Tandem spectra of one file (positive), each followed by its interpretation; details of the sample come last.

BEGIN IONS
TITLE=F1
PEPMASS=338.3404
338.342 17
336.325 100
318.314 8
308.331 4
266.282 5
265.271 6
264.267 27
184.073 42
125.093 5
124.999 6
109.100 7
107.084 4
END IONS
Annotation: Unknown. Retention time: 10.0 min.

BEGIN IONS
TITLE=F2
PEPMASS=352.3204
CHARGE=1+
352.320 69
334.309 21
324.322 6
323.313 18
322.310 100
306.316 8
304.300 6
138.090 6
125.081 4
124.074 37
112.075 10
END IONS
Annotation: Ion formula C22H42NO2+; adduct and structure open. Retention time: 9.6 min.
Peak assignments: 112.075: C6H10NO+; 124.074: C7H10NO+; 138.090: C8H12NO+; 304.300: C21H38N+ (loss of CH4O2); 322.310: C21H40NO+ (loss of CH2O); 334.309: C22H40NO+ (loss of H2O)

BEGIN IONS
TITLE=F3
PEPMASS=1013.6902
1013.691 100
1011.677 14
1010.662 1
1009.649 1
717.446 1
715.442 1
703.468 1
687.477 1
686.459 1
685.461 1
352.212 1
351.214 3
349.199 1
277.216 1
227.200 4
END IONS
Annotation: Unassigned. Retention time: 10.2 min.

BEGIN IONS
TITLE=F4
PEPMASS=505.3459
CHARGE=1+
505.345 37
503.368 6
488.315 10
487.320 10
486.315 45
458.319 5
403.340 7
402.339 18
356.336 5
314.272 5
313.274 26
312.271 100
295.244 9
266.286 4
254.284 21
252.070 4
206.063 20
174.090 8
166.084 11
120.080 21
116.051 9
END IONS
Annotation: Ion C29H49N2O3S+, likely [M+H]+ of C29H48N2O3S; structure open. Likely class: Carboxylic acids and derivatives. Retention time: 9.6 min.
Peak assignments: 116.051: C5H10NS+; 120.080: C8H10N+; 174.090: C11H12NO+; 206.063: C11H12NOS+; 295.244: C19H35S+; 312.271: C19H38NS+ (loss of C10H11NO3); 488.315: C29H46NO3S+ (loss of NH3); 505.345: C29H49N2O3S+ (precursor)
Ranked candidates for C29H48N2O3S [M+H]+: CCCCCCCCCCCCCCCCC1NC(C(=O)NC(Cc2ccccc2)C(=O)O)CS1 (in silico), p=0.16; something else, p=0.84

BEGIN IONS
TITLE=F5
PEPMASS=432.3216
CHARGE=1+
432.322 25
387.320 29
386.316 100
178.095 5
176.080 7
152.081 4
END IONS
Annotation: Ion formula probably C25H42N3O3+. Likely class: Carboxylic acids and derivatives. Retention time: 9.3 min.
Peak assignments: 152.081: C7H10N3O+; 176.080: C9H10N3O+; 386.316: C24H40N3O+ (loss of CH2O2); 432.322: C25H42N3O3+ (precursor)

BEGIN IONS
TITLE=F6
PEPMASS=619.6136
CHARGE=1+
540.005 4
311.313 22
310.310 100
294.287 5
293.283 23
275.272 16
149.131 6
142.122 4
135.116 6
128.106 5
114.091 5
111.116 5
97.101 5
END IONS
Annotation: Ion formula C40H79N2O2+; adduct and structure open. Retention time: 9.2 min.
Peak assignments: 97.101: C7H13+; 111.116: C8H15+; 114.091: C6H12NO+; 128.106: C7H14NO+; 135.116: C10H15+; 142.122: C8H16NO+; 149.131: C11H17+; 275.272: C20H35+; 293.283: C20H37O+; 310.310: C20H40NO+

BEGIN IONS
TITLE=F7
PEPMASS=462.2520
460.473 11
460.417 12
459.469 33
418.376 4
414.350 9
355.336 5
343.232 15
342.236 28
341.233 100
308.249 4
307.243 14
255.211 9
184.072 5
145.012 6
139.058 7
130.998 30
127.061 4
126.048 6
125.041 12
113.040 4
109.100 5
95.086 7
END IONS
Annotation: No annotation. Retention time: 10.2 min.

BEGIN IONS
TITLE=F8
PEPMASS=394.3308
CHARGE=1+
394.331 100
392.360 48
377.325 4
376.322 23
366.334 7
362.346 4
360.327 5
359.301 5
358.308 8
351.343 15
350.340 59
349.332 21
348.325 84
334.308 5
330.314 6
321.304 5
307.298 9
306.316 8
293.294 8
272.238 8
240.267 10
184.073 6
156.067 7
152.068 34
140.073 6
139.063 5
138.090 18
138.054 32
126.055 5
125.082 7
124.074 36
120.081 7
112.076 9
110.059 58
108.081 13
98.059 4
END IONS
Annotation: Ion formula C24H44NO3+; adduct and structure open. Retention time: 10.0 min.
Peak assignments: 98.059: C5H8NO+; 108.081: C7H10N+; 110.059: C6H8NO+; 112.076: C6H10NO+; 120.081: C8H10N+; 124.074: C7H10NO+; 126.055: C6H8NO2+; 138.054: C7H8NO2+; 138.090: C8H12NO+; 240.267: C16H34N+ (loss of C8H10O3); 307.298: C21H39O+ (loss of C3H5NO2); 330.314: C23H40N+ (loss of CH2O2 + H2O); 334.308: C22H40NO+ (loss of C2H4O2); 348.325: C23H42NO+ (loss of CH2O2); 350.340: C23H44NO+ (loss of CO2); 358.308: C24H40NO+ (loss of 2 H2O); 366.334: C23H44NO2+ (loss of CO); 394.331: C24H44NO3+ (precursor)

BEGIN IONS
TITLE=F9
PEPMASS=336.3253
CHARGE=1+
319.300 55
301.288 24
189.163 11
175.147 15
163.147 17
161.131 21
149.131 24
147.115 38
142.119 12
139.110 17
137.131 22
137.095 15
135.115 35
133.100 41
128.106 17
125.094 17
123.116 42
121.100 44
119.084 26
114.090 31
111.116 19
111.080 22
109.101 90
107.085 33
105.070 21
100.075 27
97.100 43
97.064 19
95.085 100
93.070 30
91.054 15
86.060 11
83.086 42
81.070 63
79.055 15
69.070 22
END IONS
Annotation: Ion C22H42NO+, likely [M+H]+ of C22H41NO; structure open. Retention time: 9.3 min.
Peak assignments: 69.070: C5H9+; 81.070: C6H9+; 83.086: C6H11+; 86.060: C4H8NO+; 91.054: C7H7+; 93.070: C7H9+; 95.085: C7H11+; 97.064: C6H9O+; 97.100: C7H13+; 100.075: C5H10NO+; 105.070: C8H9+; 107.085: C8H11+; 109.101: C8H13+; 111.080: C7H11O+; 111.116: C8H15+; 114.090: C6H12NO+; 119.084: C9H11+; 121.100: C9H13+; 123.116: C9H15+; 125.094: C8H13O+; 128.106: C7H14NO+; 133.100: C10H13+; 135.115: C10H15+; 137.095: C9H13O+ (loss of C13H29N); 137.131: C10H17+ (loss of C12H25NO); 147.115: C11H15+ (loss of C11H27NO); 149.131: C11H17+ (loss of C11H25NO); 161.131: C12H17+ (loss of C10H25NO); 163.147: C12H19+ (loss of C10H23NO); 175.147: C13H19+ (loss of C9H23NO); 301.288: C22H37+ (loss of H2O + NH3)

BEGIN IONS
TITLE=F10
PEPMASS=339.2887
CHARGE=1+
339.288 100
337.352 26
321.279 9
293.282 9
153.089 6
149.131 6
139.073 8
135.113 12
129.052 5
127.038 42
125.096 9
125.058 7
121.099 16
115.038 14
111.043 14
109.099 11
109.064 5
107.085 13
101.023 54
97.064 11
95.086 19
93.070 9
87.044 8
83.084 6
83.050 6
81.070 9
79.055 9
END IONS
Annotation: Ion formula C21H39O3+; adduct and structure open. Retention time: 9.5 min.
Peak assignments: 81.070: C6H9+; 83.084: C6H11+; 87.044: C4H7O2+; 93.070: C7H9+; 95.086: C7H11+; 97.064: C6H9O+; 101.023: C4H5O3+; 107.085: C8H11+; 109.064: C7H9O+; 111.043: C6H7O2+; 115.038: C5H7O3+; 125.058: C7H9O2+; 125.096: C8H13O+; 127.038: C6H7O3+; 149.131: C11H17+ (loss of C10H22O3); 293.282: C20H37O+ (loss of CH2O2); 339.288: C21H39O3+ (precursor)
Ranked candidates for C21H38O3 [M+H]+: Glycidyl oleate, CCCCCCCCC=CCCCCCCCC(=O)OCC1CO1, p=0.11; something else, p=0.89

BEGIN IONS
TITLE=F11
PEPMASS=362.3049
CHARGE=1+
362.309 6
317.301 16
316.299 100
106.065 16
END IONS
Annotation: Ion formula C23H40NO2+; adduct and structure open. Retention time: 9.6 min.
Peak assignments: 106.065: C7H8N+; 316.299: C22H38N+ (loss of CH2O2)

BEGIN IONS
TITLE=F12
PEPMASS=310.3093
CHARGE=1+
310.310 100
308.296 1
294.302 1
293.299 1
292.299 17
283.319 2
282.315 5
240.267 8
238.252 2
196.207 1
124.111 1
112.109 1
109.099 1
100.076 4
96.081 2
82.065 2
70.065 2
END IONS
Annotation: Ion formula C20H40NO+; adduct and structure open. Retention time: 10.0 min.
Peak assignments: 70.065: C4H8N+; 82.065: C5H8N+; 96.081: C6H10N+; 100.076: C5H10NO+; 124.111: C8H14N+ (loss of C12H26O); 238.252: C16H32N+ (loss of C4H8O); 240.267: C16H34N+ (loss of C4H6O); 282.315: C19H40N+ (loss of CO); 292.299: C20H38N+ (loss of H2O); 310.310: C20H40NO+ (precursor)

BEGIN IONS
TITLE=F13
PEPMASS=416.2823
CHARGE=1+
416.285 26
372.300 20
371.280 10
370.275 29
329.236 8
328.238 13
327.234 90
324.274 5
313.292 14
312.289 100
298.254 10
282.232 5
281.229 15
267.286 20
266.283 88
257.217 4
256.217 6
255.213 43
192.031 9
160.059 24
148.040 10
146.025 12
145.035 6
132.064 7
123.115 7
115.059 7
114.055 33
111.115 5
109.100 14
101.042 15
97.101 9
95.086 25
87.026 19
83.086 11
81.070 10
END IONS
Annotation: Level 4: C22H41NO4S | [M+H]+. Retention time: 9.1 min.
Peak assignments: 81.070: C6H9+; 83.086: C6H11+; 87.026: C4H7S+; 95.086: C7H11+; 97.101: C7H13+; 101.042: C5H9S+; 109.100: C8H13+; 111.115: C8H15+; 114.055: C5H8NO2+; 123.115: C9H15+; 132.064: C5H10NO3+; 146.025: C5H8NO2S+; 160.059: C6H10NO4+; 192.031: C6H10NO4S+; 255.213: C16H31S+ (loss of C6H11NO4); 266.283: C18H36N+ (loss of C4H6O4S); 281.229: C18H33S+ (loss of C4H9NO4); 298.254: C18H36NS+ (loss of C4H6O4); 312.289: C19H38NO2+ (loss of C3H4O2S); 327.234: C19H35O2S+ (loss of C3H7NO2); 370.275: C21H40NO2S+ (loss of CH2O2); 416.285: C22H42NO4S+ (precursor)

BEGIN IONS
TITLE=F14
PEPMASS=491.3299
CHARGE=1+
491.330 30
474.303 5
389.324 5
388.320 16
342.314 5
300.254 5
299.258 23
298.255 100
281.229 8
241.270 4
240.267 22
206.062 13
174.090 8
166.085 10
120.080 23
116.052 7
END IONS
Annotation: Ion C28H47N2O3S+, likely [M+H]+ of C28H46N2O3S; structure open. Likely class: Carboxylic acids and derivatives. Retention time: 9.3 min.
Peak assignments: 116.052: C5H10NS+; 120.080: C8H10N+; 166.085: C9H12NO2+; 174.090: C11H12NO+; 206.062: C11H12NOS+; 240.267: C16H34N+; 281.229: C18H33S+; 298.255: C18H36NS+ (loss of C10H11NO3); 342.314: C24H40N+ (loss of C4H7NO3S); 491.330: C28H47N2O3S+ (precursor)
Ranked candidates for C28H46N2O3S [M+H]+: CCCCCCCCCCCCCCCC1NC(C(=O)NC(Cc2ccccc2)C(=O)O)CS1 (in silico), p=0.19; something else, p=0.81

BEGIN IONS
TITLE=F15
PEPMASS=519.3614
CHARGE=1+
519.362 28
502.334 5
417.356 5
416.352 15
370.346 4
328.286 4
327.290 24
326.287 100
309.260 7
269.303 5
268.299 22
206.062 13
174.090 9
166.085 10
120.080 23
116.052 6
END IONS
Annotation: Ion C30H51N2O3S+, likely [M+H]+ of C30H50N2O3S; structure open. Likely class: Carboxylic acids and derivatives. Retention time: 10.0 min.
Peak assignments: 116.052: C5H10NS+; 120.080: C8H10N+; 166.085: C9H12NO2+; 174.090: C11H12NO+; 206.062: C11H12NOS+; 268.299: C18H38N+; 309.260: C20H37S+; 326.287: C20H40NS+ (loss of C10H11NO3); 502.334: C30H48NO3S+ (loss of NH3); 519.362: C30H51N2O3S+ (precursor)
Ranked candidates for C30H50N2O3S [M+H]+: CCCCCCCCC=CCCCCCCCCNC(CS)C(=O)NC(Cc1ccccc1)C(=O)O (in silico), p=0.13; CCCCCCCCCCCCCCCCCC1NC(C(=O)NC(Cc2ccccc2)C(=O)O)CS1 (in silico), p=0.07; something else, p=0.80

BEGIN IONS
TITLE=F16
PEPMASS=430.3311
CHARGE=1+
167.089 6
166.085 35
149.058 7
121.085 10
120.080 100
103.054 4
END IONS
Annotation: Ion C27H44NO3+, likely [M+H]+ of C27H43NO3; structure open. Likely class: Carboxylic acids and derivatives. Retention time: 9.0 min.
Peak assignments: 103.054: C8H7+; 120.080: C8H10N+; 149.058: C9H9O2+; 166.085: C9H12NO2+

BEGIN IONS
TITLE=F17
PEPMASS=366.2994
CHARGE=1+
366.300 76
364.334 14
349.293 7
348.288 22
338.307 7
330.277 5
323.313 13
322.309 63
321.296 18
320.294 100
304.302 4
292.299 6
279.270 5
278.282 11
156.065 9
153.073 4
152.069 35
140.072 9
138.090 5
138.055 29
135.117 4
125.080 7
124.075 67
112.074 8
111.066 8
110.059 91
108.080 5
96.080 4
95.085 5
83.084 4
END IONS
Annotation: Ion C22H40NO3+, likely [M+H]+ of C22H39NO3; structure open. Retention time: 9.5 min.
Peak assignments: 83.084: C6H11+; 95.085: C7H11+; 96.080: C6H10N+; 108.080: C7H10N+; 110.059: C6H8NO+; 112.074: C6H10NO+; 124.075: C7H10NO+; 138.055: C7H8NO2+; 138.090: C8H12NO+; 152.069: C8H10NO2+; 156.065: C7H10NO3+; 278.282: C19H36N+ (loss of C3H4O3); 292.299: C20H38N+ (loss of C2H2O3); 320.294: C21H38NO+ (loss of CH2O2); 322.309: C21H40NO+ (loss of CO2); 330.277: C22H36NO+ (loss of 2 H2O); 348.288: C22H38NO2+ (loss of H2O); 366.300: C22H40NO3+ (precursor)

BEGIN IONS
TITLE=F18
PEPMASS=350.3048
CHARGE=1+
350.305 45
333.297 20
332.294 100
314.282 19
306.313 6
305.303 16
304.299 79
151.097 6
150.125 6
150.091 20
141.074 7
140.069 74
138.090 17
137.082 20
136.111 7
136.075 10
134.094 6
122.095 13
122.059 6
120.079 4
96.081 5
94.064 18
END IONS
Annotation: Ion C22H40NO2+, likely [M+H]+ of C22H39NO2; structure open. Retention time: 9.8 min.
Peak assignments: 94.064: C6H8N+; 96.081: C6H10N+; 122.059: C7H8NO+; 122.095: C8H12N+; 136.075: C8H10NO+; 136.111: C9H14N+; 137.082: C8H11NO+•; 138.090: C8H12NO+; 140.069: C7H10NO2+; 150.091: C9H12NO+; 304.299: C21H38N+ (loss of CH2O2); 306.313: C21H40N+ (loss of CO2); 314.282: C22H36N+ (loss of 2 H2O); 332.294: C22H38NO+ (loss of H2O); 350.305: C22H40NO2+ (precursor)

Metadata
Source given for the study: food metagenome
MS platform: maXis
Method: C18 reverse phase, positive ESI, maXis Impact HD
Material: food
Extract: ethanol-water
Dataset: GFOP - Food - Plate1-26;28
Tags: Food, Global FoodOmics, GFOP, Beverage
MassIVE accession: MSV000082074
